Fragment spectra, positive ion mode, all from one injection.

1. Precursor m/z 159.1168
159.1168: 100% C12H15+ (precursor); 131.0856: 96% C10H11+ (C2H4 lost); 117.0701: 58% C9H9+ (C3H6 lost); 91.0548: 20% C7H7+ (C5H8 lost); 105.0703: 18% C8H9+ (C4H6 lost); 130.0779: 15% C10H10+•; 129.0700: 12% C10H9+ (C2H6 lost); 144.0934: 10% C11H12+•; 119.0856: 6% C9H11+ (C3H4 lost); 79.0549: 5% C6H7+ (C6H8 lost);
132.0446: 5%; 115.0544: 5% C9H7+ (C3H8 lost); 67.0549: 4% C5H7+ (C7H8 lost); 81.0706: 4% C6H9+ (C6H6 lost); 132.0889: 4%; 141.0182: 4%; 76.9338: 3%; 157.1013: 2%; 116.0623: 2%; 117.9597: 2%;
93.0704: 2%; 118.0735: 2%; 118.0653: 2%
Annotation?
Composition C12H15+; not identified further. Estimated probability 1.00. Collision energy 27.5.

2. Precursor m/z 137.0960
91.0548: 100% C7H7+ (C2H6O lost); 122.0729: 50% C8H10O+•; 137.0961: 50% C9H13O+ (precursor); 119.0494: 28%; 67.0550: 28% C5H7+ (C4H6O lost); 95.0860: 23% C7H11+ (C2H2O lost); 81.0705: 23% C6H9+ (C3H4O lost); 109.1015: 21% C8H13+ (CO lost); 122.0365: 20%; 94.0418: 15% C6H6O+•;
107.0495: 13% C7H7O+ (C2H6 lost); 65.0394: 9% C5H5+ (C4H8O lost); 119.0858: 9% C9H11+ (H2O lost); 109.0652: 9% C7H9O+ (C2H4 lost); 79.0549: 8% C6H7+ (C3H6O lost); 93.0704: 6% C7H9+ (C2H4O lost); 97.0640: 6% C6H9O+ (C3H4 lost); 121.0651: 5% C8H9O+ (CH4 lost); 95.0498: 4%; 110.0718: 4%;
92.0581: 4%; 81.0454: 3%; 135.0805: 3%; 55.0551: 3%; 66.0473: 2%; 110.0607: 2%; 69.0706: 2%; 69.0342: 2%
Annotation?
Composition C9H13O+; not identified further. Estimated probability 1.00. Collision energy 27.5.

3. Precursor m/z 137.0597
91.0548: 100% C7H7+ (CH2O2 lost); 119.0493: 38% C8H7O+ (H2O lost); 137.0597: 34% C8H9O2+ (precursor); 65.0394: 5% C5H5+ (C3H4O2 lost); 92.0581: 3%; 109.0651: 3%; 81.0706: 2%
What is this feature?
C8H9O2+; most likely C8H8O2 as [M+H]+. No structure assigned. Estimated probability 0.82. Collision energy 27.5.
Chance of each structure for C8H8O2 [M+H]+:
- 0.16 3,4-Dihydroxystyrene, C=Cc1ccc(O)c(O)c1
- 0.04 2-hydroxy-3-methylcyclohepta-2,4,6-trien-1-one, Cc1ccccc(=O)c1O
- 0.03 2'-Hydroxyacetophenone, CC(=O)c1ccccc1O
- 0.03 Phenylacetic acid, O=C(O)Cc1ccccc1
- 0.74 other

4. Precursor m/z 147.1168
91.0547: 100% C7H7+ (C4H8 lost); 119.0857: 86% C9H11+ (C2H4 lost); 105.0703: 82% C8H9+ (C3H6 lost); 119.0494: 53%; 147.1168: 39% C11H15+ (precursor); 84.0450: 24%; 55.0551: 14% C4H7+ (C7H8 lost); 65.0393: 10% C5H5+ (C6H10 lost); 117.0701: 9% C9H9+ (C2H6 lost); 79.0548: 7% C6H7+ (C5H8 lost);
120.0445: 7%; 145.1010: 7%; 103.0546: 6% C8H7+ (C3H8 lost); 120.0890: 5%; 69.0706: 5% C5H9+ (C6H6 lost); 92.0581: 5%; 130.0496: 4%; 106.0731: 4%; 107.0859: 4%; 120.0530: 4%;
92.0499: 3%; 67.0549: 3%; 93.0705: 3%; 95.0494: 2%; 53.0394: 2%; 132.0932: 2%; 102.0554: 2%
What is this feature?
Composition C11H15+; not identified further. Estimated probability 1.00. Collision energy 27.5.

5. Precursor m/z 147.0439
91.0548: 100% C7H7+ (C2O2 lost); 119.0493: 84% C8H7O+ (CO lost); 147.0441: 38% C9H7O2+ (precursor); 119.0857: 23%; 105.0703: 14%; 65.0394: 12% C5H5+ (C4H2O2 lost); 84.0450: 8%; 92.0581: 3%; 117.0698: 3%; 120.0528: 3%;
55.0550: 2%
What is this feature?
Composition C9H7O2+; not identified further. Estimated probability 1.00. Collision energy 27.5.

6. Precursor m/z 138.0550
138.0549: 100% C7H8NO2+ (precursor); 94.0656: 21% C6H8N+ (CO2 lost); 110.0603: 17% C6H8NO+ (CO lost); 92.0500: 4% C6H6N+ (CH2O2 lost); 96.0449: 3% C5H6NO+ (C2H2O lost); 65.0394: 1% C5H5+ (C2H3NO2 lost); 67.0550: 1% C5H7+ (C2HNO2 lost); 93.0579: 1%; 53.0394: 1%; 95.0689: 1%;
111.0637: 1%
Which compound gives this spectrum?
Composition C7H8NO2+; not identified further. Estimated probability 1.00. Collision energy 27.5.

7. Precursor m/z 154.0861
137.0597: 100% C8H9O2+ (NH3 lost); 91.0548: 49% C7H7+ (CH5NO2 lost); 119.0494: 28% C8H7O+ (H2O + NH3 lost); 138.0631: 3%; 109.0649: 2%
Annotation?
Composition C8H12NO2+; not identified further. Likely class: Phenols. Estimated probability 1.00. Collision energy 27.5.

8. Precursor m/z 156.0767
110.0716: 100% C5H8N3+ histidine immonium; 83.0610: 10% C4H7N2+ (*Cc1c[nH]cn1); 156.0767: 9% C6H10N3O2+ (precursor); 93.0453: 7% C5H5N2+ (CH5NO2 lost); 95.0609: 7% C5H7N2+ (CH3NO2 lost); 150.9684: 6%; 70.9586: 3%; 82.0532: 3%; 72.9379: 3%; 132.9581: 3%;
139.0650: 2%; 98.0968: 2%; 111.0749: 2%
What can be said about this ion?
Putatively histidine (C6H9N3O2, [M+H]+): NC(Cc1c[nH]cn1)C(=O)O. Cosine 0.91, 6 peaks. Collision energy 27.5.

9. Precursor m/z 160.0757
160.0756: 100% C10H10NO+ (precursor); 105.0702: 79% C8H9+ (C2HNO lost); 133.0648: 68% C9H9O+ (HCN lost); 132.0808: 66% C9H10N+ (CO lost); 132.0444: 34% C8H6NO+ (C2H4 lost); 115.0545: 34% C9H7+ (CH3NO lost); 120.0573: 24% C8H8O+•; 72.0815: 23%; 91.0547: 21% C7H7+ (C3H3NO lost); 118.9676: 17%;
79.0549: 15% C6H7+ (C4H3NO lost); 118.0655: 14% C8H8N+ (C2H2O lost); 119.0190: 14%; 84.0814: 13%; 117.0701: 12% C9H9+ (HNCO lost); 117.0578: 12% C8H7N+•; 59.0612: 12%; 129.0245: 12%; 103.0546: 9% C8H7+ (C2H3NO lost); 137.0296: 8%;
119.0493: 7% C8H7O+ (C2H3N lost); 60.0452: 7% C2H6NO+; 59.9311: 6%; 151.0752: 6%; 154.9647: 6%; 70.0659: 5%; 142.0350: 5%; 134.0598: 5% C8H8NO+ (C2H2 lost)
Which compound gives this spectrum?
Composition C10H10NO+; not identified further. Estimated probability 0.99. Collision energy 27.5.

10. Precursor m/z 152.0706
107.0495: 100% C7H7O+ (CH3NO lost); 135.0441: 50% C8H7O2+ (NH3 lost); 152.0705: 44% C8H10NO2+ (precursor); 134.0601: 23% C8H8NO+ (H2O lost); 106.0655: 22% C7H8N+ (CH2O2 lost); 79.0549: 15% C6H7+ (C2H3NO2 lost); 109.0288: 9% C6H5O2+ (C2H5N lost); 121.0650: 4%; 81.0341: 3% C5H5O+ (C3H5NO lost); 95.0496: 3% C6H7O+ (C2H3NO lost);
108.0527: 3%; 123.0443: 2% C7H7O2+ (CH3N lost)
What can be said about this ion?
Putatively Norepinephrine (C8H11NO3, [M+H-H2O]+): NCC(O)c1ccc(O)c(O)c1. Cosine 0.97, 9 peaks. Collision energy 27.5.

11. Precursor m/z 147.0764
84.0450: 100% C4H6NO+ (CH5NO2 lost); 130.0499: 20% C5H8NO3+ (NH3 lost); 102.0555: 6% C4H8NO2+ (CH3NO lost); 56.0504: 5% C3H6N+ (C2H5NO3 lost); 84.0814: 4%
What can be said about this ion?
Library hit: Glutamine; C5H10N2O3; [M+H]+; N=C(O)CCC(N)C(=O)O. Collision energy 27.5.

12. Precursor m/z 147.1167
91.0548: 100% C7H7+ (C4H8 lost); 119.0494: 69%; 119.0858: 62% C9H11+ (C2H4 lost); 105.0703: 55% C8H9+ (C3H6 lost); 147.1169: 31% C11H15+ (precursor); 84.0451: 15%; 55.0551: 9% C4H7+ (C7H8 lost); 117.0704: 8% C9H9+ (C2H6 lost); 65.0393: 8% C5H5+ (C6H10 lost); 145.1012: 6%;
79.0551: 5% C6H7+ (C5H8 lost); 92.0580: 5%; 107.0858: 5% C8H11+ (C3H4 lost); 120.0530: 4%; 120.0889: 4%; 69.9790: 3%; 120.0445: 3%; 103.0547: 3%; 130.0500: 2%; 132.0935: 2%;
69.0705: 2%; 106.0736: 2%
Which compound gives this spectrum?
Composition C11H15+; not identified further. Estimated probability 1.00. Collision energy 27.5.

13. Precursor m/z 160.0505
160.0505: 100% C8H6N3O+ (precursor); 132.0556: 14% C7H6N3+ (CO lost); 105.0451: 3% C6H5N2+ (C2HNO lost); 92.0500: 3% C6H6N+ (C2N2O lost); 135.0553: 2%; 65.0392: 1% C5H5+ (C3HN3O lost); 90.0344: 1% C6H4N+ (C2H2N2O lost); 118.0656: 1%
What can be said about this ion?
C8H6N3O+; most likely C8H5N3O as [M+H]+. No structure assigned. Estimated probability 0.97. Collision energy 27.5.
Chance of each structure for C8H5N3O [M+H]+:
- 0.45 2-isocyanato-1H-benzimidazole, O=C=Nc1nc2ccccc2[nH]1
- 0.07 N=C1N=c2ccccc2=NC1=O (in silico)
- 0.03 2-oxo-3H-benzimidazole-1-carbonitrile, N#Cn1c(=O)[nH]c2ccccc21
- 0.45 other

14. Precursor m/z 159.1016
57.0707: 100% C4H9+; 85.0654: 48% C5H9O+ (C3H6O2 lost); 57.0344: 46% C3H5O+; 103.0758: 26% C5H11O2+ (C3H4O lost); 159.1017: 22% C8H15O3+ (precursor); 132.0558: 19%; 61.0293: 5% C2H5O2+ (C6H10O lost); 91.0548: 5% C7H7+ (CH8O3 lost); 98.9759: 5%; 116.9862: 4%;
131.0856: 4%; 132.0447: 4%; 76.9336: 4%; 105.0453: 4%; 117.9598: 4%; 132.0807: 4%; 141.0180: 4%; 92.0499: 4%; 122.0602: 3%; 134.9966: 3%;
118.0652: 3%; 135.9700: 3%; 135.0554: 3%; 151.0627: 3%; 58.0741: 2%; 80.0501: 2%; 137.0598: 2%; 150.0551: 2%
Which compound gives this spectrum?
Composition C8H15O3+; not identified further. Estimated probability 1.00. Collision energy 27.5.
Chance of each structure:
- 0.07 3-oxopropyl 3-methylbutanoate, CC(C)CC(=O)OCCC=O as [M+H]+
- 0.04 pentanoic acid 2,3-dihydroxy-propyl ester, CCCCC(=O)OCC(O)CO as [M+H-H2O]+
- 0.03 1,3-dihydroxypropan-2-yl 3-methylbutanoate, CC(C)CC(=O)OC(CO)CO as [M+H-H2O]+
- 0.86 other

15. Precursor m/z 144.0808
144.0807: 100% C10H10N+ (precursor); 117.0701: 23% C9H9+ (HCN lost); 99.0445: 9%; 115.0545: 9% C9H7+ (CH3N lost); 91.0547: 4% C7H7+ (C3H3N lost); 103.0547: 4% C8H7+ (C2H3N lost); 71.0499: 4%; 117.0581: 3% C8H7N+•; 128.0497: 2% C9H6N+ (CH4 lost); 84.0449: 2%;
85.0289: 2%; 84.0814: 2%; 53.0394: 2% C4H5+ (C6H5N lost); 81.0341: 1%; 98.0606: 1%; 127.0396: 1%; 58.0659: 1%; 70.0660: 1%; 139.0182: 1%; 59.0612: 1%;
127.0547: 1% C10H7+ (NH3 lost); 55.0187: 1%; 89.0391: 1% C7H5+ (C3H5N lost); 56.0502: 1%; 57.0343: 1%; 118.0736: 1%; 69.0342: 1%; 128.0618: 1%
Best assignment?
Composition C10H10N+; not identified further. Estimated probability 1.00. Collision energy 27.5.

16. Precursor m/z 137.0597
91.0547: 100% C7H7+ (CH2O2 lost); 119.0493: 34% C8H7O+ (H2O lost); 137.0596: 28% C8H9O2+ (precursor); 65.0394: 6% C5H5+ (C3H4O2 lost); 92.0581: 4%; 81.0705: 3%; 109.0651: 2%
Annotation?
C8H9O2+; most likely C8H8O2 as [M+H]+. No structure assigned. Estimated probability 0.82. Collision energy 27.5.
Chance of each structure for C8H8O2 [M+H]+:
- 0.16 3,4-Dihydroxystyrene, C=Cc1ccc(O)c(O)c1
- 0.04 2-hydroxy-3-methylcyclohepta-2,4,6-trien-1-one, Cc1ccccc(=O)c1O
- 0.03 2'-Hydroxyacetophenone, CC(=O)c1ccccc1O
- 0.03 Phenylacetic acid, O=C(O)Cc1ccccc1
- 0.74 other

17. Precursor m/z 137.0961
91.0548: 100% C7H7+ (C2H6O lost); 137.0962: 66% C9H13O+ (precursor); 67.0551: 40% C5H7+ (C4H6O lost); 119.0494: 23%; 81.0705: 21% C6H9+ (C3H4O lost); 95.0861: 17% C7H11+ (C2H2O lost); 95.0497: 16% C6H7O+ (C3H6 lost); 109.1015: 15% C8H13+ (CO lost); 109.0651: 14% C7H9O+ (C2H4 lost); 119.0858: 14% C9H11+ (H2O lost);
79.0549: 11% C6H7+ (C3H6O lost); 93.0705: 10% C7H9+ (C2H4O lost); 122.0365: 10%; 107.0860: 10% C8H11+ (CH2O lost); 94.0419: 9%; 65.0394: 8% C5H5+ (C4H8O lost); 97.0640: 8% C6H9O+ (C3H4 lost); 122.0728: 7%; 110.0718: 6%; 55.0551: 5% C4H7+ (C5H6O lost);
81.0454: 5%; 92.0582: 4%; 105.0703: 4% C8H9+ (CH4O lost); 69.0706: 4%; 117.0700: 4%; 81.0343: 4%; 53.0395: 3%; 55.0187: 3%
What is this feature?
Composition C9H13O+; not identified further. Estimated probability 1.00. Collision energy 27.5.

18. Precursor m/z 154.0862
137.0597: 100% C8H9O2+ (NH3 lost); 91.0548: 44% C7H7+ (CH5NO2 lost); 119.0493: 25% C8H7O+ (H2O + NH3 lost); 138.0631: 5%; 109.0651: 2%
Identity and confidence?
Composition C8H12NO2+; not identified further. Likely class: Phenols. Estimated probability 1.00. Collision energy 27.5.

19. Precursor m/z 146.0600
118.0654: 100% C8H8N+ (CO lost); 146.0601: 58% C9H8NO+ (precursor); 91.0548: 27% C7H7+ (C2HNO lost); 128.0496: 18% C9H6N+ (H2O lost); 72.0815: 8%; 117.0576: 5%; 119.0689: 4%; 112.1124: 3%
Identity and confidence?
Composition C9H8NO+; not identified further. Estimated probability 1.00. Collision energy 27.5.

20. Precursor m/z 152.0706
107.0495: 100% C7H7O+ (CH3NO lost); 135.0441: 42% C8H7O2+ (NH3 lost); 152.0704: 30% C8H10NO2+ (precursor); 134.0600: 23% C8H8NO+ (H2O lost); 106.0655: 21% C7H8N+ (CH2O2 lost); 79.0549: 16% C6H7+ (C2H3NO2 lost); 109.0287: 8% C6H5O2+ (C2H5N lost); 108.0529: 4%; 95.0496: 4% C6H7O+ (C2H3NO lost); 81.0342: 3% C5H5O+ (C3H5NO lost);
123.0445: 3% C7H7O2+ (CH3N lost); 136.0476: 2%
What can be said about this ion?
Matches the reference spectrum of Norepinephrine. Formula C8H11NO3, ion [M+H-H2O]+, structure NCC(O)c1ccc(O)c(O)c1. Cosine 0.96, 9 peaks. Collision energy 27.5.

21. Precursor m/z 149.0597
121.0286: 100% C7H5O2+ (C2H4 lost); 65.0394: 91% C5H5+ (C4H4O2 lost); 89.0391: 29% C7H5+ (C2H4O2 lost); 121.0396: 23%; 93.0340: 21% C6H5O+ (C3H4O lost); 149.0596: 20% C9H9O2+ (precursor); 111.0444: 17% C6H7O2+ (C3H2 lost); 91.0548: 17% C7H7+ (C2H2O2 lost); 93.0703: 17% C7H9+ (C2O2 lost); 117.0338: 13% C8H5O+ (CH4O lost);
121.1013: 11%; 79.0548: 10% C6H7+ (C3H2O2 lost); 105.0703: 9% C8H9+ (CO2 lost); 121.0648: 9% C8H9O+ (CO lost); 134.0363: 8%; 122.0602: 7%; 132.0447: 7%; 107.0495: 7% C7H7O+ (C2H2O lost); 103.0546: 7% C8H7+ (CH2O2 lost); 107.0859: 6%;
78.0471: 6%; 95.0496: 4% C6H7O+ (C3H2O lost); 98.0367: 4%; 106.0416: 4%; 81.0706: 4%; 104.0497: 4%; 122.0320: 4%; 66.0427: 3%
Which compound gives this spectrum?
Composition C9H9O2+; not identified further. Estimated probability 0.99. Collision energy 27.5.

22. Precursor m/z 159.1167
159.1168: 100% C12H15+ (precursor); 131.0856: 85% C10H11+ (C2H4 lost); 117.0701: 54% C9H9+ (C3H6 lost); 91.0547: 19% C7H7+ (C5H8 lost); 105.0703: 16% C8H9+ (C4H6 lost); 130.0778: 16% C10H10+•; 132.0444: 11%; 129.0700: 10% C10H9+ (C2H6 lost); 144.0933: 10% C11H12+•; 141.0180: 10%;
76.9336: 9%; 117.9599: 7%; 135.9698: 6%; 79.0549: 6% C6H7+ (C6H8 lost); 67.0551: 5% C5H7+ (C7H8 lost); 115.0548: 5% C9H7+ (C3H8 lost); 119.0858: 4% C9H11+ (C3H4 lost); 81.0705: 3% C6H9+ (C6H6 lost); 118.0651: 3%; 113.0237: 3%;
132.0891: 3%; 157.1011: 3%; 116.0623: 2%; 94.9440: 2%; 132.0806: 2%; 103.0546: 2%; 144.0570: 2%; 118.0731: 2%
Identity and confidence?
Composition C12H15+; not identified further. Estimated probability 1.00. Collision energy 27.5.

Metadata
Organism listed for the study: Portulaca oleracea
MS platform: Q Exactive
Project: Reference metabolome of Portulaca oleracea, several tissues, redundant spectra removed
